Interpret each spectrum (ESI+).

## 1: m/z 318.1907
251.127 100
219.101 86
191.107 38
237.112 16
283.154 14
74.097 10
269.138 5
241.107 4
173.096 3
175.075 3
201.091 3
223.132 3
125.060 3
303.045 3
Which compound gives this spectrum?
Likely formula C15H24O6 ([M+NH4]+, ion C15H28NO6+). (p = 0.99). Eluted at 6.8 min.
Fragment ions: 191.107 = C12H15O2+ (C3H13NO4 lost) | 219.101 = C13H15O3+ (C2H13NO3 lost) | 237.112 = C13H17O4+ (C2H11NO2 lost) | 251.127 = C14H19O4+ (CH9NO2 lost) | 269.138 = C14H21O5+ (CH7NO lost) | 283.154 = C15H23O5+ (H2O + NH3 lost)

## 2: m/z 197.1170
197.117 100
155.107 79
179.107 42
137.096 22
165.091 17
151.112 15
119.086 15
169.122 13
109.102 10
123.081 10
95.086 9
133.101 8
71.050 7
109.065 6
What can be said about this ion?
Composition C11H17O3+; not identified further. (p = 1.00). Eluted at 6.8 min.
Fragment ions: 71.050 = C4H7O+ (C7H10O2 lost) | 95.086 = C7H11+ (C4H6O3 lost) | 109.065 = C7H9O+ (C4H8O2 lost) | 109.102 = C8H13+ (C3H4O3 lost) | 119.086 = C9H11+ (C2H6O3 lost) | 123.081 = C8H11O+ (C3H6O2 lost) | 133.101 = C10H13+ (CH2O2 + H2O lost) | 137.096 = C9H13O+ (C2H4O2 lost) | 151.112 = C10H15O+ (CH2O2 lost) | 155.107 = C9H15O2+ (C2H2O lost) | 165.091 = C10H13O2+ (CH4O lost) | 169.122 = C10H17O2+ (CO lost) | 179.107 = C11H15O2+ (H2O lost) | 197.117 = C11H17O3+ precursor

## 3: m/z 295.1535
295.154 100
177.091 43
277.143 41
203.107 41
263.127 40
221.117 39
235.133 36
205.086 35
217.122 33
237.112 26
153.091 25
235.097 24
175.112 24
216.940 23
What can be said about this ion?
Composition C16H23O5+; not identified further. (p = 0.99). Eluted at 6.8 min.
Fragment ions: 153.091 = C9H13O2+ (C7H10O3 lost) | 175.112 = C12H15O+ (C4H8O4 lost) | 177.091 = C11H13O2+ (C5H10O3 lost) | 203.107 = C13H15O2+ (C3H8O3 lost) | 205.086 = C12H13O3+ (C4H10O2 lost) | 217.122 = C14H17O2+ (C2H6O3 lost) | 221.117 = C13H17O3+ (C3H6O2 lost) | 235.097 = C13H15O4+ (C3H8O lost) | 235.133 = C14H19O3+ (C2H4O2 lost) | 237.112 = C13H17O4+ (C3H6O lost) | 277.143 = C16H21O4+ (H2O lost) | 295.154 = C16H23O5+ precursor

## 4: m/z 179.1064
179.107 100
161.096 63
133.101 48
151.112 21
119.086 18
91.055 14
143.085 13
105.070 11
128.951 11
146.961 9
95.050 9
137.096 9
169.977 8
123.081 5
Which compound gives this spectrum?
Composition C11H15O2+; not identified further. (p = 1.00). Eluted at 6.8 min.
Fragment ions: 91.055 = C7H7+ (C4H8O2 lost) | 95.050 = C6H7O+ (C5H8O lost) | 105.070 = C8H9+ (C3H6O2 lost) | 119.086 = C9H11+ (C2H4O2 lost) | 123.081 = C8H11O+ (C3H4O lost) | 133.101 = C10H13+ (CH2O2 lost) | 137.096 = C9H13O+ (C2H2O lost) | 143.085 = C11H11+ (2 H2O lost) | 151.112 = C10H15O+ (CO lost) | 161.096 = C11H13O+ (H2O lost) | 179.107 = C11H15O2+ precursor

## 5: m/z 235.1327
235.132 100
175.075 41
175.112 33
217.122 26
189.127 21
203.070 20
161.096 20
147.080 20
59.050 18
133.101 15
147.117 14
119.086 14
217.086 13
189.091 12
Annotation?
Composition C14H19O3+; not identified further. (p = 1.00). Eluted at 6.9 min.
Fragment ions: 59.050 = C3H7O+ (C11H12O2 lost) | 119.086 = C9H11+ (C5H8O3 lost) | 133.101 = C10H13+ (C4H6O3 lost) | 147.080 = C10H11O+ (C4H8O2 lost) | 147.117 = C11H15+ (C3H4O3 lost) | 161.096 = C11H13O+ (C3H6O2 lost) | 175.075 = C11H11O2+ (C3H8O lost) | 175.112 = C12H15O+ (C2H4O2 lost) | 189.091 = C12H13O2+ (C2H6O lost) | 189.127 = C13H17O+ (CH2O2 lost) | 217.122 = C14H17O2+ (H2O lost) | 235.132 = C14H19O3+ precursor

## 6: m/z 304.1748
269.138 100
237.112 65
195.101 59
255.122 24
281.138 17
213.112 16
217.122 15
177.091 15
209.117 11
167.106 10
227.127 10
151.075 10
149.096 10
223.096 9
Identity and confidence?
Likely formula C14H22O6 ([M+NH4]+, ion C14H26NO6+). (p = 0.97). Eluted at 6.9 min.
Fragment ions: 149.096 = C10H13O+ (C4H13NO5 lost) | 151.075 = C9H11O2+ (C5H15NO4 lost) | 167.106 = C10H15O2+ (C4H11NO4 lost) | 177.091 = C11H13O2+ (C3H13NO4 lost) | 195.101 = C11H15O3+ (C3H11NO3 lost) | 209.117 = C12H17O3+ (C2H9NO3 lost) | 213.112 = C11H17O4+ (C3H9NO2 lost) | 223.096 = C12H15O4+ (C2H11NO2 lost) | 227.127 = C12H19O4+ (C2H7NO2 lost) | 237.112 = C13H17O4+ (CH9NO2 lost) | 255.122 = C13H19O5+ (CH7NO lost) | 269.138 = C14H21O5+ (H2O + NH3 lost)

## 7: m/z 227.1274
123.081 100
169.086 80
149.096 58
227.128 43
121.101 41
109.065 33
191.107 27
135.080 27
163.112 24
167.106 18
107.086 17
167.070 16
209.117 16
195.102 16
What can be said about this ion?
Likely formula C12H18O4 ([M+H]+, ion C12H19O4+). (p = 0.85). Eluted at 6.9 min.
Fragment ions: 107.086 = C8H11+ (C4H8O4 lost) | 109.065 = C7H9O+ (C5H10O3 lost) | 121.101 = C9H13+ (C3H6O4 lost) | 123.081 = C8H11O+ (C4H8O3 lost) | 135.080 = C9H11O+ (C3H8O3 lost) | 149.096 = C10H13O+ (C2H6O3 lost) | 163.112 = C11H15O+ (CH2O2 + H2O lost) | 167.070 = C9H11O3+ (C3H8O lost) | 167.106 = C10H15O2+ (C2H4O2 lost) | 169.086 = C9H13O3+ (C3H6O lost) | 191.107 = C12H15O2+ (2 H2O lost) | 195.102 = C11H15O3+ (CH4O lost) | 209.117 = C12H17O3+ (H2O lost) | 227.128 = C12H19O4+ precursor

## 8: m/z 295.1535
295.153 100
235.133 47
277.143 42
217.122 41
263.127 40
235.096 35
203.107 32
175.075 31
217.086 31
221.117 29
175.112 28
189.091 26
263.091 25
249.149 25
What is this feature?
Likely formula C16H22O5 ([M+H]+, ion C16H23O5+). (p = 0.88). Eluted at 6.9 min.
Fragment ions: 175.075 = C11H11O2+ (C5H12O3 lost) | 175.112 = C12H15O+ (C4H8O4 lost) | 189.091 = C12H13O2+ (C4H10O3 lost) | 203.107 = C13H15O2+ (C3H8O3 lost) | 217.086 = C13H13O3+ (C3H10O2 lost) | 217.122 = C14H17O2+ (C2H6O3 lost) | 221.117 = C13H17O3+ (C3H6O2 lost) | 235.096 = C13H15O4+ (C3H8O lost) | 235.133 = C14H19O3+ (C2H4O2 lost) | 249.149 = C15H21O3+ (CH2O2 lost) | 277.143 = C16H21O4+ (H2O lost) | 295.153 = C16H23O5+ precursor

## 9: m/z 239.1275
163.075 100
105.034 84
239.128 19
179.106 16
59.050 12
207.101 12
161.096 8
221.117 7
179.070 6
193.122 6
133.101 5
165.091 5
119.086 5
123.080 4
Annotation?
Likely formula C13H18O4 ([M+H]+, ion C13H19O4+). Likely class: Benzene and substituted derivatives. (p = 0.91). Eluted at 7.0 min.
Fragment ions: 59.050 = C3H7O+ (C10H12O3 lost) | 105.034 = C7H5O+ (C6H14O3 lost) | 119.086 = C9H11+ (C4H8O4 lost) | 123.080 = C8H11O+ (C5H8O3 lost) | 133.101 = C10H13+ (C3H6O4 lost) | 161.096 = C11H13O+ (C2H6O3 lost) | 163.075 = C10H11O2+ (C3H8O2 lost) | 165.091 = C10H13O2+ (C3H6O2 lost) | 179.070 = C10H11O3+ (C3H8O lost) | 179.106 = C11H15O2+ (C2H4O2 lost) | 193.122 = C12H17O2+ (CH2O2 lost) | 207.101 = C12H15O3+ (CH4O lost) | 221.117 = C13H17O3+ (H2O lost) | 239.128 = C13H19O4+ precursor

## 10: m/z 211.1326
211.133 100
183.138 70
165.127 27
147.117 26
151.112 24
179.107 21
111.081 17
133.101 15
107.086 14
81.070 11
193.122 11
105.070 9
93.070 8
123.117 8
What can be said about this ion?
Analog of Methyl jasmonate (CCC=CCC1C(=O)CCC1CC(=O)OC); mass difference -14.0157, -CH2. (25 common, 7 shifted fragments) Likely C12H18O3, observed as [M+H]+. The formula is firmer than the structure. Eluted at 7.0 min.
Fragment ions: 81.070 = C6H9+ (C6H10O3 lost) | 93.070 = C7H9+ (C5H10O3 lost) | 105.070 = C8H9+ (C4H10O3 lost) | 107.086 = C8H11+ (C4H8O3 lost) | 111.081 = C7H11O+ (C5H8O2 lost) | 123.117 = C9H15+ (C3H4O3 lost) | 133.101 = C10H13+ (C2H6O3 lost) | 147.117 = C11H15+ (CH2O2 + H2O lost) | 151.112 = C10H15O+ (C2H4O2 lost) | 165.127 = C11H17O+ (CH2O2 lost) | 179.107 = C11H15O2+ (CH4O lost) | 193.122 = C12H17O2+ (H2O lost) | 211.133 = C12H19O3+ precursor

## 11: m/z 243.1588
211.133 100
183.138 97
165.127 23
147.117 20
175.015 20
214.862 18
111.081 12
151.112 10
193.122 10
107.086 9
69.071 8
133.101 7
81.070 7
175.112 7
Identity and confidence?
Composition C13H23O4+; not identified further. (p = 1.00). Eluted at 7.0 min.
Fragment ions: 69.071 = C5H9+ (C8H14O4 lost) | 81.070 = C6H9+ (C7H14O4 lost) | 107.086 = C8H11+ (C5H12O4 lost) | 111.081 = C7H11O+ (C6H12O3 lost) | 133.101 = C10H13+ (C3H10O4 lost) | 147.117 = C11H15+ (C2H8O4 lost) | 151.112 = C10H15O+ (C3H8O3 lost) | 165.127 = C11H17O+ (C2H6O3 lost) | 175.112 = C12H15O+ (CH8O3 lost) | 183.138 = C11H19O2+ (C2H4O2 lost) | 193.122 = C12H17O2+ (CH6O2 lost) | 211.133 = C12H19O3+ (CH4O lost)

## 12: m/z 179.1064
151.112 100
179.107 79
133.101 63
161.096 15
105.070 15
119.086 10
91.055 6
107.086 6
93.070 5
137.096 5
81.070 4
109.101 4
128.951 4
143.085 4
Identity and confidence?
Composition C11H15O2+; not identified further. (p = 1.00). Eluted at 7.0 min.
Fragment ions: 81.070 = C6H9+ (C5H6O2 lost) | 91.055 = C7H7+ (C4H8O2 lost) | 93.070 = C7H9+ (C4H6O2 lost) | 105.070 = C8H9+ (C3H6O2 lost) | 107.086 = C8H11+ (C3H4O2 lost) | 119.086 = C9H11+ (C2H4O2 lost) | 133.101 = C10H13+ (CH2O2 lost) | 137.096 = C9H13O+ (C2H2O lost) | 151.112 = C10H15O+ (CO lost) | 161.096 = C11H13O+ (H2O lost) | 179.107 = C11H15O2+ precursor

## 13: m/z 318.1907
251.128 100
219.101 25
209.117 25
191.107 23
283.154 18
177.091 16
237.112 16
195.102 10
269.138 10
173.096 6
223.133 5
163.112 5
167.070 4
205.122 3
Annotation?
Likely formula C15H24O6 ([M+NH4]+, ion C15H28NO6+). (p = 0.99). Eluted at 7.0 min.
Fragment ions: 163.112 = C11H15O+ (C4H13NO5 lost) | 173.096 = C12H13O+ (C3H15NO5 lost) | 191.107 = C12H15O2+ (C3H13NO4 lost) | 209.117 = C12H17O3+ (C3H11NO3 lost) | 219.101 = C13H15O3+ (C2H13NO3 lost) | 223.133 = C13H19O3+ (C2H9NO3 lost) | 237.112 = C13H17O4+ (C2H11NO2 lost) | 251.128 = C14H19O4+ (CH9NO2 lost) | 269.138 = C14H21O5+ (CH7NO lost) | 283.154 = C15H23O5+ (H2O + NH3 lost)

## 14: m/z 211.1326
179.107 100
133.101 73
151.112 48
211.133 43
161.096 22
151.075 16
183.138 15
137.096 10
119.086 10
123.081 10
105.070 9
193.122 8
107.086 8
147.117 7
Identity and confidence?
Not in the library, but it fragments like Methyl jasmonate (CCC=CCC1C(=O)CCC1CC(=O)OC) offset by -14.0157 = -CH2. 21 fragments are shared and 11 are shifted. That gives C12H18O3 ([M+H]+). Likely change: one CH2 fewer (demethylated form or lower homolog). The link is tentative. Eluted at 7.1 min.
Fragment ions: 105.070 = C8H9+ (C4H10O3 lost) | 107.086 = C8H11+ (C4H8O3 lost) | 119.086 = C9H11+ (C3H8O3 lost) | 123.081 = C8H11O+ (C4H8O2 lost) | 133.101 = C10H13+ (C2H6O3 lost) | 137.096 = C9H13O+ (C3H6O2 lost) | 147.117 = C11H15+ (CH2O2 + H2O lost) | 151.075 = C9H11O2+ (C3H8O lost) | 151.112 = C10H15O+ (C2H4O2 lost) | 161.096 = C11H13O+ (CH6O2 lost) | 179.107 = C11H15O2+ (CH4O lost) | 193.122 = C12H17O2+ (H2O lost) | 211.133 = C12H19O3+ precursor

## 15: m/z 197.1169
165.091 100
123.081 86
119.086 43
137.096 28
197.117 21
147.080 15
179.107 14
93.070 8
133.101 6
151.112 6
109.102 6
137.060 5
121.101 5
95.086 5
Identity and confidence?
Composition C11H17O3+; not identified further. (p = 1.00). Eluted at 7.1 min.
Fragment ions: 93.070 = C7H9+ (C4H8O3 lost) | 95.086 = C7H11+ (C4H6O3 lost) | 109.102 = C8H13+ (C3H4O3 lost) | 119.086 = C9H11+ (C2H6O3 lost) | 121.101 = C9H13+ (C2H4O3 lost) | 123.081 = C8H11O+ (C3H6O2 lost) | 133.101 = C10H13+ (CH2O2 + H2O lost) | 137.060 = C8H9O2+ (C3H8O lost) | 137.096 = C9H13O+ (C2H4O2 lost) | 147.080 = C10H11O+ (CH6O2 lost) | 151.112 = C10H15O+ (CH2O2 lost) | 165.091 = C10H13O2+ (CH4O lost) | 179.107 = C11H15O2+ (H2O lost) | 197.117 = C11H17O3+ precursor

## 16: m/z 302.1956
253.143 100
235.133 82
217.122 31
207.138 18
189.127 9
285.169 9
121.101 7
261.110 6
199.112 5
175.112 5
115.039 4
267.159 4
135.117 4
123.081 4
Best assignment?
Composition C15H28NO5+; not identified further. (p = 1.00). Eluted at 7.1 min.
Fragment ions: 115.039 = C5H7O3+ (C10H21NO2 lost) | 121.101 = C9H13+ (C6H15NO5 lost) | 175.112 = C12H15O+ (C3H13NO4 lost) | 189.127 = C13H17O+ (C2H11NO4 lost) | 199.112 = C14H15O+ (CH13NO4 lost) | 207.138 = C13H19O2+ (C2H9NO3 lost) | 217.122 = C14H17O2+ (CH11NO3 lost) | 235.133 = C14H19O3+ (CH9NO2 lost) | 253.143 = C14H21O4+ (CH7NO lost) | 267.159 = C15H23O4+ (H2O + NH3 lost) | 285.169 = C15H25O5+ (NH3 lost)

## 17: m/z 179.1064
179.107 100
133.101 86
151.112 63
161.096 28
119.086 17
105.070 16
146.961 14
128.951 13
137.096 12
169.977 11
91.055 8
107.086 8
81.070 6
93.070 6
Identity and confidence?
Composition C11H15O2+; not identified further. (p = 1.00). Eluted at 7.1 min.
Fragment ions: 81.070 = C6H9+ (C5H6O2 lost) | 91.055 = C7H7+ (C4H8O2 lost) | 93.070 = C7H9+ (C4H6O2 lost) | 105.070 = C8H9+ (C3H6O2 lost) | 107.086 = C8H11+ (C3H4O2 lost) | 119.086 = C9H11+ (C2H4O2 lost) | 133.101 = C10H13+ (CH2O2 lost) | 137.096 = C9H13O+ (C2H2O lost) | 151.112 = C10H15O+ (CO lost) | 161.096 = C11H13O+ (H2O lost) | 179.107 = C11H15O2+ precursor

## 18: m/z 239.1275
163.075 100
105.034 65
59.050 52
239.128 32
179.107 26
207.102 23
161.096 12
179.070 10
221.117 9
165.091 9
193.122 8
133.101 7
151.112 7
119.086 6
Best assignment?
Likely formula C13H18O4 ([M+H]+, ion C13H19O4+). Likely class: Benzene and substituted derivatives. (p = 0.92). Eluted at 7.1 min.
Fragment ions: 59.050 = C3H7O+ (C10H12O3 lost) | 105.034 = C7H5O+ (C6H14O3 lost) | 119.086 = C9H11+ (C4H8O4 lost) | 133.101 = C10H13+ (C3H6O4 lost) | 151.112 = C10H15O+ (C3H4O3 lost) | 161.096 = C11H13O+ (C2H6O3 lost) | 163.075 = C10H11O2+ (C3H8O2 lost) | 165.091 = C10H13O2+ (C3H6O2 lost) | 179.070 = C10H11O3+ (C3H8O lost) | 179.107 = C11H15O2+ (C2H4O2 lost) | 193.122 = C12H17O2+ (CH2O2 lost) | 207.102 = C12H15O3+ (CH4O lost) | 221.117 = C13H17O3+ (H2O lost) | 239.128 = C13H19O4+ precursor

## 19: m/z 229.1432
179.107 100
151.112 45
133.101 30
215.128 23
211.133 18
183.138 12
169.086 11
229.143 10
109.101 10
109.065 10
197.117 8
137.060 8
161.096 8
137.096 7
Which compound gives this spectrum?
Composition C12H21O4+; not identified further. (p = 1.00). Eluted at 7.1 min.
Fragment ions: 109.065 = C7H9O+ (C5H12O3 lost) | 109.101 = C8H13+ (C4H8O4 lost) | 133.101 = C10H13+ (C2H8O4 lost) | 137.096 = C9H13O+ (C3H8O3 lost) | 151.112 = C10H15O+ (C2H6O3 lost) | 161.096 = C11H13O+ (CH8O3 lost) | 169.086 = C9H13O3+ (C3H8O lost) | 179.107 = C11H15O2+ (CH6O2 lost) | 183.138 = C11H19O2+ (CH2O2 lost) | 197.117 = C11H17O3+ (CH4O lost) | 211.133 = C12H19O3+ (H2O lost) | 215.128 = C11H19O4+ (CH2 lost) | 229.143 = C12H21O4+ precursor

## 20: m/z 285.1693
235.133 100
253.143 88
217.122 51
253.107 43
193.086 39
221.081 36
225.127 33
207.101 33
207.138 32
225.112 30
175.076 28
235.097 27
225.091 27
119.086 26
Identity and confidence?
Likely formula C15H24O5 ([M+H]+, ion C15H25O5+). (p = 0.93). Eluted at 7.1 min.
Fragment ions: 119.086 = C9H11+ (C6H14O5 lost) | 207.101 = C12H15O3+ (C3H10O2 lost) | 207.138 = C13H19O2+ (C2H6O3 lost) | 217.122 = C14H17O2+ (CH8O3 lost) | 225.112 = C12H17O4+ (C3H8O lost) | 235.133 = C14H19O3+ (CH6O2 lost) | 253.143 = C14H21O4+ (CH4O lost)

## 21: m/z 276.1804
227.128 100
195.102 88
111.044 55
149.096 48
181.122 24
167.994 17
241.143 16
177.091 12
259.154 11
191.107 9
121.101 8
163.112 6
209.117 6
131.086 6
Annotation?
Composition C13H26NO5+; not identified further. Likely class: Fatty Acyls. (p = 1.00). Eluted at 7.2 min.
Fragment ions: 111.044 = C6H7O2+ (C7H19NO3 lost) | 121.101 = C9H13+ (C4H13NO5 lost) | 131.086 = C10H11+ (C3H15NO5 lost) | 149.096 = C10H13O+ (C3H13NO4 lost) | 163.112 = C11H15O+ (C2H11NO4 lost) | 177.091 = C11H13O2+ (C2H13NO3 lost) | 181.122 = C11H17O2+ (C2H9NO3 lost) | 191.107 = C12H15O2+ (CH11NO3 lost) | 195.102 = C11H15O3+ (C2H11NO2 lost) | 209.117 = C12H17O3+ (CH9NO2 lost) | 227.128 = C12H19O4+ (CH7NO lost) | 241.143 = C13H21O4+ (H2O + NH3 lost) | 259.154 = C13H23O5+ (NH3 lost)

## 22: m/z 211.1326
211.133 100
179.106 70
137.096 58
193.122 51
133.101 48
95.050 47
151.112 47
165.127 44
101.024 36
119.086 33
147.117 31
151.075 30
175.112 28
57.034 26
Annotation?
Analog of Methyl jasmonate (CCC=CCC1C(=O)CCC1CC(=O)OC); mass difference -14.0157, -CH2. 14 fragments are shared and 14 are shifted. That gives C12H18O3 ([M+H]+). The formula is firmer than the structure. Eluted at 7.2 min.
Fragment ions: 57.034 = C3H5O+ (C9H14O2 lost) | 95.050 = C6H7O+ (C6H12O2 lost) | 119.086 = C9H11+ (C3H8O3 lost) | 133.101 = C10H13+ (C2H6O3 lost) | 137.096 = C9H13O+ (C3H6O2 lost) | 147.117 = C11H15+ (CH2O2 + H2O lost) | 151.075 = C9H11O2+ (C3H8O lost) | 151.112 = C10H15O+ (C2H4O2 lost) | 165.127 = C11H17O+ (CH2O2 lost) | 175.112 = C12H15O+ (2 H2O lost) | 179.106 = C11H15O2+ (CH4O lost) | 193.122 = C12H17O2+ (H2O lost) | 211.133 = C12H19O3+ precursor

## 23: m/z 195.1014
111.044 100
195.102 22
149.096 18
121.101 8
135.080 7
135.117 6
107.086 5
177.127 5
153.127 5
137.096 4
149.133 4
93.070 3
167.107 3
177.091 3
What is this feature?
Composition C11H15O3+; not identified further. (p = 0.99) Co-elutes with scan 21, which gives this ion as a fragment: possibly formed in the source. Eluted at 7.2 min.
Fragment ions: 107.086 = C8H11+ (C3H4O3 lost) | 111.044 = C6H7O2+ (C5H8O lost) | 121.101 = C9H13+ (C2H2O3 lost) | 135.080 = C9H11O+ (C2H4O2 lost) | 149.096 = C10H13O+ (CH2O2 lost) | 195.102 = C11H15O3+ precursor

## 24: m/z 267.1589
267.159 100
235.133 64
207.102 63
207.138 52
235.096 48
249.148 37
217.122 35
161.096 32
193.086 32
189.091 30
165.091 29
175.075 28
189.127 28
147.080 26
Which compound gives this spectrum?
Composition C15H23O4+; not identified further. (p = 1.00). Eluted at 7.3 min.
Fragment ions: 147.080 = C10H11O+ (C5H12O3 lost) | 161.096 = C11H13O+ (C4H10O3 lost) | 165.091 = C10H13O2+ (C5H10O2 lost) | 189.091 = C12H13O2+ (C3H10O2 lost) | 189.127 = C13H17O+ (C2H6O3 lost) | 193.086 = C11H13O3+ (C4H10O lost) | 207.102 = C12H15O3+ (C3H8O lost) | 207.138 = C13H19O2+ (C2H4O2 lost) | 217.122 = C14H17O2+ (CH6O2 lost) | 235.133 = C14H19O3+ (CH4O lost) | 249.148 = C15H21O3+ (H2O lost) | 267.159 = C15H23O4+ precursor

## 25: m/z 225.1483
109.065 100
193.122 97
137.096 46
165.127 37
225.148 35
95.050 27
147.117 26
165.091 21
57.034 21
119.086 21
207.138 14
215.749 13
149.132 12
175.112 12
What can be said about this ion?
Composition C13H21O3+; not identified further. (p = 1.00). Eluted at 7.3 min.
Fragment ions: 57.034 = C3H5O+ (C10H16O2 lost) | 95.050 = C6H7O+ (C7H14O2 lost) | 109.065 = C7H9O+ (C6H12O2 lost) | 119.086 = C9H11+ (C4H10O3 lost) | 137.096 = C9H13O+ (C4H8O2 lost) | 147.117 = C11H15+ (C2H6O3 lost) | 149.132 = C11H17+ (C2H4O3 lost) | 165.091 = C10H13O2+ (C3H8O lost) | 165.127 = C11H17O+ (C2H4O2 lost) | 175.112 = C12H15O+ (CH6O2 lost) | 193.122 = C12H17O2+ (CH4O lost) | 207.138 = C13H19O2+ (H2O lost) | 225.148 = C13H21O3+ precursor

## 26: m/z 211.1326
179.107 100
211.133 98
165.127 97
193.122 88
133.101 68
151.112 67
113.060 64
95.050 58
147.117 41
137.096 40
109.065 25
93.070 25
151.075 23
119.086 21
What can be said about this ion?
Level 3: related to the [M+H]+ ion of Methyl jasmonate, CCC=CCC1C(=O)CCC1CC(=O)OC, with -CH2 (-14.0157 Da). (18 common, 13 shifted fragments) So [M+H]+ of C12H18O3. Most simply one CH2 fewer (demethylated form or lower homolog), position undetermined. The link is tentative. Eluted at 7.3 min.
Fragment ions: 93.070 = C7H9+ (C5H10O3 lost) | 95.050 = C6H7O+ (C6H12O2 lost) | 109.065 = C7H9O+ (C5H10O2 lost) | 119.086 = C9H11+ (C3H8O3 lost) | 133.101 = C10H13+ (C2H6O3 lost) | 137.096 = C9H13O+ (C3H6O2 lost) | 147.117 = C11H15+ (CH2O2 + H2O lost) | 151.075 = C9H11O2+ (C3H8O lost) | 151.112 = C10H15O+ (C2H4O2 lost) | 165.127 = C11H17O+ (CH2O2 lost) | 179.107 = C11H15O2+ (CH4O lost) | 193.122 = C12H17O2+ (H2O lost) | 211.133 = C12H19O3+ precursor

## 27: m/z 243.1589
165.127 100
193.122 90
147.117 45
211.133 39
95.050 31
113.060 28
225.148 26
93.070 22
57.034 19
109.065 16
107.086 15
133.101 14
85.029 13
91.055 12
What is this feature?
Composition C13H23O4+; not identified further. (p = 1.00). Eluted at 7.3 min.
Fragment ions: 57.034 = C3H5O+ (C10H18O3 lost) | 85.029 = C4H5O2+ (C9H18O2 lost) | 91.055 = C7H7+ (C6H16O4 lost) | 93.070 = C7H9+ (C6H14O4 lost) | 95.050 = C6H7O+ (C7H16O3 lost) | 107.086 = C8H11+ (C5H12O4 lost) | 109.065 = C7H9O+ (C6H14O3 lost) | 113.060 = C6H9O2+ (C7H14O2 lost) | 133.101 = C10H13+ (C3H10O4 lost) | 147.117 = C11H15+ (C2H8O4 lost) | 165.127 = C11H17O+ (C2H6O3 lost) | 193.122 = C12H17O2+ (CH6O2 lost) | 211.133 = C12H19O3+ (CH4O lost) | 225.148 = C13H21O3+ (H2O lost)

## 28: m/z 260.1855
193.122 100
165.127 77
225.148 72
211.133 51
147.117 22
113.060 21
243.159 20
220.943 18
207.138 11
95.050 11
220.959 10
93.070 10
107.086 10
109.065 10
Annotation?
Likely formula C13H22O4 ([M+NH4]+, ion C13H26NO4+). (p = 0.95). Eluted at 7.3 min.
Fragment ions: 93.070 = C7H9+ (C6H17NO4 lost) | 95.050 = C6H7O+ (C7H19NO3 lost) | 107.086 = C8H11+ (C5H15NO4 lost) | 109.065 = C7H9O+ (C6H17NO3 lost) | 113.060 = C6H9O2+ (C7H17NO2 lost) | 147.117 = C11H15+ (C2H11NO4 lost) | 165.127 = C11H17O+ (C2H9NO3 lost) | 193.122 = C12H17O2+ (CH9NO2 lost) | 207.138 = C13H19O2+ (2 H2O + NH3 lost) | 211.133 = C12H19O3+ (CH7NO lost) | 225.148 = C13H21O3+ (H2O + NH3 lost) | 243.159 = C13H23O4+ (NH3 lost)

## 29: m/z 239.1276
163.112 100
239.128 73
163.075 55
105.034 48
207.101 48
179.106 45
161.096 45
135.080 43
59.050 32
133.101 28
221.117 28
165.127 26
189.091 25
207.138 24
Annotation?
Likely formula C13H18O4 ([M+H]+, ion C13H19O4+). (p = 0.84). Eluted at 7.3 min.
Fragment ions: 59.050 = C3H7O+ (C10H12O3 lost) | 105.034 = C7H5O+ (C6H14O3 lost) | 133.101 = C10H13+ (C3H6O4 lost) | 135.080 = C9H11O+ (C4H8O3 lost) | 161.096 = C11H13O+ (C2H6O3 lost) | 163.075 = C10H11O2+ (C3H8O2 lost) | 163.112 = C11H15O+ (C2H4O3 lost) | 165.127 = C11H17O+ (C2H2O3 lost) | 179.106 = C11H15O2+ (C2H4O2 lost) | 189.091 = C12H13O2+ (CH6O2 lost) | 207.101 = C12H15O3+ (CH4O lost) | 221.117 = C13H17O3+ (H2O lost) | 239.128 = C13H19O4+ precursor

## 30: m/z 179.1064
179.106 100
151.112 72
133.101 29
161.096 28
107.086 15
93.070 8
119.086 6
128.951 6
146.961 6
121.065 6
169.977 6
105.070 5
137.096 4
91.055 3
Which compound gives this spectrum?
Composition C11H15O2+; not identified further. (p = 1.00). Eluted at 7.3 min.
Fragment ions: 91.055 = C7H7+ (C4H8O2 lost) | 93.070 = C7H9+ (C4H6O2 lost) | 105.070 = C8H9+ (C3H6O2 lost) | 107.086 = C8H11+ (C3H4O2 lost) | 119.086 = C9H11+ (C2H4O2 lost) | 121.065 = C8H9O+ (C3H6O lost) | 133.101 = C10H13+ (CH2O2 lost) | 137.096 = C9H13O+ (C2H2O lost) | 151.112 = C10H15O+ (CO lost) | 161.096 = C11H13O+ (H2O lost) | 179.106 = C11H15O2+ precursor

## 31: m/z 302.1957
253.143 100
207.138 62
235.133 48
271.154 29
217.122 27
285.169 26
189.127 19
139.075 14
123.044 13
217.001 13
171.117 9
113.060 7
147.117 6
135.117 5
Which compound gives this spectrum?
Composition C15H28NO5+; not identified further. (p = 1.00). Eluted at 7.3 min.
Fragment ions: 113.060 = C6H9O2+ (C9H19NO3 lost) | 123.044 = C7H7O2+ (C8H21NO3 lost) | 135.117 = C10H15+ (C5H13NO5 lost) | 139.075 = C8H11O2+ (C7H17NO3 lost) | 147.117 = C11H15+ (C4H13NO5 lost) | 171.117 = C13H15+ (C2H13NO5 lost) | 189.127 = C13H17O+ (C2H11NO4 lost) | 207.138 = C13H19O2+ (C2H9NO3 lost) | 217.122 = C14H17O2+ (CH11NO3 lost) | 235.133 = C14H19O3+ (CH9NO2 lost) | 253.143 = C14H21O4+ (CH7NO lost) | 271.154 = C14H23O5+ (CH5N lost)

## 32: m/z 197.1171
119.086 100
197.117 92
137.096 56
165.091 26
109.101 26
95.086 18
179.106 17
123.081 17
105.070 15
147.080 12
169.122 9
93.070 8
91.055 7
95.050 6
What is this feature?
Composition C11H17O3+; not identified further. (p = 1.00). Eluted at 7.4 min.
Fragment ions: 91.055 = C7H7+ (C4H10O3 lost) | 93.070 = C7H9+ (C4H8O3 lost) | 95.050 = C6H7O+ (C5H10O2 lost) | 95.086 = C7H11+ (C4H6O3 lost) | 105.070 = C8H9+ (C3H8O3 lost) | 109.101 = C8H13+ (C3H4O3 lost) | 119.086 = C9H11+ (C2H6O3 lost) | 123.081 = C8H11O+ (C3H6O2 lost) | 137.096 = C9H13O+ (C2H4O2 lost) | 147.080 = C10H11O+ (CH6O2 lost) | 165.091 = C10H13O2+ (CH4O lost) | 169.122 = C10H17O2+ (CO lost) | 179.106 = C11H15O2+ (H2O lost) | 197.117 = C11H17O3+ precursor

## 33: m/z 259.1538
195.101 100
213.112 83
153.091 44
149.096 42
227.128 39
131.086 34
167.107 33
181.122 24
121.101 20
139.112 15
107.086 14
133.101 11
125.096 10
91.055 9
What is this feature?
Likely formula C13H22O5 ([M+H]+, ion C13H23O5+). (p = 0.99). Eluted at 7.4 min.
Fragment ions: 91.055 = C7H7+ (C6H16O5 lost) | 107.086 = C8H11+ (C5H12O5 lost) | 121.101 = C9H13+ (C4H10O5 lost) | 125.096 = C8H13O+ (C5H10O4 lost) | 131.086 = C10H11+ (C3H12O5 lost) | 133.101 = C10H13+ (C3H10O5 lost) | 139.112 = C9H15O+ (C4H8O4 lost) | 149.096 = C10H13O+ (C3H10O4 lost) | 153.091 = C9H13O2+ (C4H10O3 lost) | 167.107 = C10H15O2+ (C3H8O3 lost) | 181.122 = C11H17O2+ (C2H6O3 lost) | 195.101 = C11H15O3+ (C2H8O2 lost) | 213.112 = C11H17O4+ (C2H6O lost) | 227.128 = C12H19O4+ (CH4O lost)

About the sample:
Source given for the study: environmental samples
Sample metadata: material: algae extract 15% in marine DOM; method: laboratory 8; extract: PPL solid-phase extraction
Dataset: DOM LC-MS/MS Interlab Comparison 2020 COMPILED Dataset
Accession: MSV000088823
